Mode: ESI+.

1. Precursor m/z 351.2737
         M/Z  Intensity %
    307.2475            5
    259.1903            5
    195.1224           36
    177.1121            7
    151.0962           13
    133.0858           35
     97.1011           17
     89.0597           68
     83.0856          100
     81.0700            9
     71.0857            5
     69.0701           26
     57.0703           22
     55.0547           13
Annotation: C18H39O6+; most likely C18H38O6 as [M+H]+. No structure assigned. Likely class: Organooxygen compounds. Estimated probability 0.99. RT 4.2 min.
Annotated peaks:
- 307.2475 = C16H35O5+ loss of C2H4O
- 195.1224 = C8H19O5+ loss of C10H20O
- 177.1121 = C8H17O4+ loss of C10H22O2
- 151.0962 = C6H15O4+
- 133.0858 = C6H13O3+
- 97.1011 = C7H13+
- 89.0597 = C4H9O2+
- 83.0856 = C6H11+
- 81.0700 = C6H9+
- 71.0857 = C5H11+
- 69.0701 = C5H9+
- 57.0703 = C4H9+
- 55.0547 = C4H7+
Candidates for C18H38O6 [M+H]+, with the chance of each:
- OCCCCCCCCCCOCCOCCOCCOCCO (in silico): 16%
- 1-[2-[2-[2-(2-hydroxyethoxy)ethoxy]ethoxy]ethoxy]decan-2-ol, CCCCCCCCC(O)COCCOCCOCCOCCO: 3%
- something else: 81%

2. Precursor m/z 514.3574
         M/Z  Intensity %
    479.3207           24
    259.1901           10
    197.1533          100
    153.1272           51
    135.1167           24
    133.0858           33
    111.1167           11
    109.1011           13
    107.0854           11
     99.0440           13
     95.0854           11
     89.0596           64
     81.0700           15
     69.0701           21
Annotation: C24H52NO10+; most likely C24H48O10 as [M+NH4]+. No structure assigned. Estimated probability 0.98. RT 4.3 min.
Annotated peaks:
- 479.3207 = C24H47O9+ loss of H2O + NH3
- 259.1901 = C14H27O4+
- 197.1533 = C12H21O2+
- 153.1272 = C10H17O+
- 135.1167 = C10H15+
- 133.0858 = C6H13O3+
- 111.1167 = C8H15+
- 109.1011 = C8H13+
- 107.0854 = C8H11+
- 99.0440 = C5H7O2+
- 95.0854 = C7H11+
- 89.0596 = C4H9O2+
- 81.0700 = C6H9+
- 69.0701 = C5H9+
Candidates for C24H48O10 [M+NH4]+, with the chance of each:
- O=C(CCCCCCCCCO)OCCOCCOCCOCCOCCOCCOCCO (in silico): 12%
- something else: 88%

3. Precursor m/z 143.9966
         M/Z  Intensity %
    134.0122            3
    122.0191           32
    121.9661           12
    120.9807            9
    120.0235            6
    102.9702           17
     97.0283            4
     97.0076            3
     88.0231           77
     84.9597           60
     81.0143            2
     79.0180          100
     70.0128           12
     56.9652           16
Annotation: No annotation. RT 4.3 min.

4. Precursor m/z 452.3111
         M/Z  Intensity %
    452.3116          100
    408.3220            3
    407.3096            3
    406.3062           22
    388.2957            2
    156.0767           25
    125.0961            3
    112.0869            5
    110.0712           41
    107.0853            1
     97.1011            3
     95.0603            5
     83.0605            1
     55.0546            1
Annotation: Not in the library, but it fragments like FA 14:1 amide of histidine offset by +88.0524 = +C4H8O2. Likely C24H41N3O5, observed as [M+H]+. Treat the relationship as a lead only. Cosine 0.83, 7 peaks. RT 4.1 min.
Annotated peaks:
- 452.3116 = C24H42N3O5+ (precursor)
- 406.3062 = C23H40N3O3+ loss of CH2O2
- 156.0767 = C6H10N3O2+
- 110.0712 = C5H8N3+
- 95.0603 = C5H7N2+
- 83.0605 = C4H7N2+

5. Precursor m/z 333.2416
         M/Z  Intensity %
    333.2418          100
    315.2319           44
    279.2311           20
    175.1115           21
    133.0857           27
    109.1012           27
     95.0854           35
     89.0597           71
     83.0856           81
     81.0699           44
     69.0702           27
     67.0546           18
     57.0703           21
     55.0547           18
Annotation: The ion is C21H33O3+. Estimated probability 0.99. RT 4.3 min.
Annotated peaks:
- 333.2418 = C21H33O3+ (precursor)
- 315.2319 = C21H31O2+ loss of H2O
- 279.2311 = C18H31O2+ loss of C3H2O
- 175.1115 = C12H15O+ loss of C9H18O2
- 109.1012 = C8H13+
- 95.0854 = C7H11+
- 83.0856 = C6H11+
- 81.0699 = C6H9+
- 69.0702 = C5H9+
- 67.0546 = C5H7+
- 57.0703 = C4H9+
- 55.0547 = C4H7+

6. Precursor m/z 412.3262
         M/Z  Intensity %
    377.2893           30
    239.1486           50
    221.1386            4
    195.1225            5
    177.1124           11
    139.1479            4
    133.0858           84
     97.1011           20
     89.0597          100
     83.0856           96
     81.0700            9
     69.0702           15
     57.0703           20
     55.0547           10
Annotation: C20H46NO7+; most likely C20H42O7 as [M+NH4]+. No structure assigned. Likely class: Organooxygen compounds. Estimated probability 0.99. RT 4.2 min.
Annotated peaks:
- 377.2893 = C20H41O6+ loss of H2O + NH3
- 239.1486 = C10H23O6+ loss of C10H23NO
- 221.1386 = C10H21O5+ loss of C10H25NO2
- 195.1225 = C8H19O5+
- 177.1124 = C8H17O4+
- 139.1479 = C10H19+
- 133.0858 = C6H13O3+
- 97.1011 = C7H13+
- 89.0597 = C4H9O2+
- 83.0856 = C6H11+
- 81.0700 = C6H9+
- 69.0702 = C5H9+
- 57.0703 = C4H9+
- 55.0547 = C4H7+
Candidates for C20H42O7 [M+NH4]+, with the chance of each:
- OCCCCCCCCCCOCCOCCOCCOCCOCCO (in silico): 9%
- CCCCCCCCC(O)COCCOCCOCCOCCOCCO: 7%
- something else: 84%

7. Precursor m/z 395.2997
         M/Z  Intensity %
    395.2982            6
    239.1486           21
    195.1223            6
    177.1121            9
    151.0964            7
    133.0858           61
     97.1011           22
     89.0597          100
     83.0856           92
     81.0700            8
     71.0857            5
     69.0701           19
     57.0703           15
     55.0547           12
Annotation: C20H43O7+; most likely C20H42O7 as [M+H]+. No structure assigned. Estimated probability 0.98. RT 4.3 min.
Annotated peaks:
- 395.2982 = C20H43O7+ (precursor)
- 239.1486 = C10H23O6+ loss of C10H20O
- 195.1223 = C8H19O5+
- 177.1121 = C8H17O4+
- 151.0964 = C6H15O4+
- 133.0858 = C6H13O3+
- 97.1011 = C7H13+
- 89.0597 = C4H9O2+
- 83.0856 = C6H11+
- 81.0700 = C6H9+
- 71.0857 = C5H11+
- 69.0701 = C5H9+
- 57.0703 = C4H9+
- 55.0547 = C4H7+
Candidates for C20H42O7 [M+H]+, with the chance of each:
- OCCCCCCCCCCOCCOCCOCCOCCOCCO (in silico): 16%
- CCCCCCCCC(O)COCCOCCOCCOCCOCCO: 4%
- something else: 80%

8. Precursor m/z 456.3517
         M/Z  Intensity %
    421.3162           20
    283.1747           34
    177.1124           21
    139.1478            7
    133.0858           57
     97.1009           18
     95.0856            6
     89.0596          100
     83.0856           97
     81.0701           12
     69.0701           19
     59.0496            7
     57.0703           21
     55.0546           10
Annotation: C22H50NO8+; most likely C22H46O8 as [M+NH4]+. No structure assigned. Likely class: Organooxygen compounds. Estimated probability 1.00. RT 4.2 min.
Annotated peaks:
- 421.3162 = C22H45O7+ loss of H2O + NH3
- 283.1747 = C12H27O7+ loss of C10H23NO
- 177.1124 = C8H17O4+
- 139.1478 = C10H19+
- 133.0858 = C6H13O3+
- 97.1009 = C7H13+
- 95.0856 = C7H11+
- 89.0596 = C4H9O2+
- 83.0856 = C6H11+
- 81.0701 = C6H9+
- 69.0701 = C5H9+
- 59.0496 = C3H7O+
- 57.0703 = C4H9+
- 55.0546 = C4H7+
Candidates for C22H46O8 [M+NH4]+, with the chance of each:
- CCCCCCCCC(O)COCCOCCOCCOCCOCCOCCO: 30%
- something else: 70%

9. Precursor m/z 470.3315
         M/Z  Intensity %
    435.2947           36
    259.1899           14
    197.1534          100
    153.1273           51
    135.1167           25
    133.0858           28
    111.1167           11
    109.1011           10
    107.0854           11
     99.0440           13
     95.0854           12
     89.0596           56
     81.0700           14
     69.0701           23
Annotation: C22H48NO9+; most likely C22H44O9 as [M+NH4]+. No structure assigned. Estimated probability 0.98. RT 4.3 min.
Annotated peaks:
- 435.2947 = C22H43O8+ loss of H2O + NH3
- 197.1534 = C12H21O2+
- 153.1273 = C10H17O+
- 135.1167 = C10H15+
- 133.0858 = C6H13O3+
- 111.1167 = C8H15+
- 109.1011 = C8H13+
- 107.0854 = C8H11+
- 99.0440 = C5H7O2+
- 95.0854 = C7H11+
- 89.0596 = C4H9O2+
- 81.0700 = C6H9+
- 69.0701 = C5H9+
Candidates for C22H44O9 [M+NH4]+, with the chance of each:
- O=C(CCCCCCCCCO)OCCOCCOCCOCCOCCOCCO (in silico): 12%
- something else: 88%

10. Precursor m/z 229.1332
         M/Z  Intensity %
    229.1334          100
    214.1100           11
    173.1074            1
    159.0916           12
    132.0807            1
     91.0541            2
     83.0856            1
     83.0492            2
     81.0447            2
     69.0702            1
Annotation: C14H17N2O+; most likely C14H16N2O as [M+H]+. No structure assigned. Estimated probability 0.97. RT 4.2 min.
Annotated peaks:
- 229.1334 = C14H17N2O+ (precursor)
- 214.1100 = C13H14N2O+•
- 173.1074 = C11H13N2+ loss of C3H4O
- 159.0916 = C10H11N2+ loss of C4H6O
- 132.0807 = C9H10N+ loss of C5H7NO
- 91.0541 = C7H7+ loss of C7H10N2O
- 83.0856 = C6H11+ loss of C8H6N2O
- 83.0492 = C5H7O+ loss of C9H10N2
- 81.0447 = C4H5N2+ loss of C10H12O
- 69.0702 = C5H9+ loss of C9H8N2O
Candidates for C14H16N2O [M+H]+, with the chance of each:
- Aureusimine B, CC(C)c1ncc(Cc2ccccc2)[nH]c1=O: 19%
- something else: 81%

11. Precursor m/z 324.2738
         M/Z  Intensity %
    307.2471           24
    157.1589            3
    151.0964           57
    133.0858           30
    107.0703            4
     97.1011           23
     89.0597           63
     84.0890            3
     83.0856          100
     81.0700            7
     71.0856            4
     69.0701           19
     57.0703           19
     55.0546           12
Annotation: C16H38NO5+; most likely C16H34O5 as [M+NH4]+. No structure assigned. Estimated probability 0.98. RT 4.1 min.
Annotated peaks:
- 307.2471 = C16H35O5+ loss of NH3
- 151.0964 = C6H15O4+ loss of C10H23NO
- 133.0858 = C6H13O3+ loss of C10H25NO2
- 97.1011 = C7H13+
- 89.0597 = C4H9O2+
- 83.0856 = C6H11+
- 81.0700 = C6H9+
- 71.0856 = C5H11+
- 69.0701 = C5H9+
- 57.0703 = C4H9+
- 55.0546 = C4H7+
Candidates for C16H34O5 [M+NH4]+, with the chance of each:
- 10-[2-[2-(2-hydroxyethoxy)ethoxy]ethoxy]decan-1-ol, OCCCCCCCCCCOCCOCCOCCO (in silico): 15%
- 1-[2-[2-(2-hydroxyethoxy)ethoxy]ethoxy]decan-2-ol, CCCCCCCCC(O)COCCOCCOCCO: 5%
- something else: 80%

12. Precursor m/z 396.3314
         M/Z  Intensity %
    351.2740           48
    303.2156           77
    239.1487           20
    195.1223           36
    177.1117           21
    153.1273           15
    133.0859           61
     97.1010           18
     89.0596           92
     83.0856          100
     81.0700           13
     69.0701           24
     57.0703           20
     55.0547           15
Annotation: C20H46NO6+; most likely C20H42O6 as [M+NH4]+. No structure assigned. Likely class: Organooxygen compounds. Estimated probability 0.96. RT 4.2 min.
Annotated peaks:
- 351.2740 = C18H39O6+ loss of C2H7N
- 239.1487 = C10H23O6+ loss of C10H23N
- 195.1223 = C8H19O5+
- 177.1117 = C8H17O4+
- 153.1273 = C10H17O+
- 133.0859 = C6H13O3+
- 97.1010 = C7H13+
- 89.0596 = C4H9O2+
- 83.0856 = C6H11+
- 81.0700 = C6H9+
- 69.0701 = C5H9+
- 57.0703 = C4H9+
- 55.0547 = C4H7+
Candidates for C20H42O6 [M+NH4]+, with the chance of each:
- 2-[2-[2-[2-(2-decoxyethoxy)ethoxy]ethoxy]ethoxy]ethanol, CCCCCCCCCCOCCOCCOCCOCCOCCO: 10%
- OCCCCCCCCCCCCOCCOCCOCCOCCO: 8%
- something else: 82%

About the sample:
Organism: Homo sapiens
MS platform: Q Exactive
Preparation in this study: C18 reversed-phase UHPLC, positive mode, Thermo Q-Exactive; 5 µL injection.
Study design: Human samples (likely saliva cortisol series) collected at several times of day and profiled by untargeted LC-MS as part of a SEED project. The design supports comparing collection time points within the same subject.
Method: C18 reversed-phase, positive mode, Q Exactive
Time: 19:00
Title: SEED - - part 1 Jan 2018
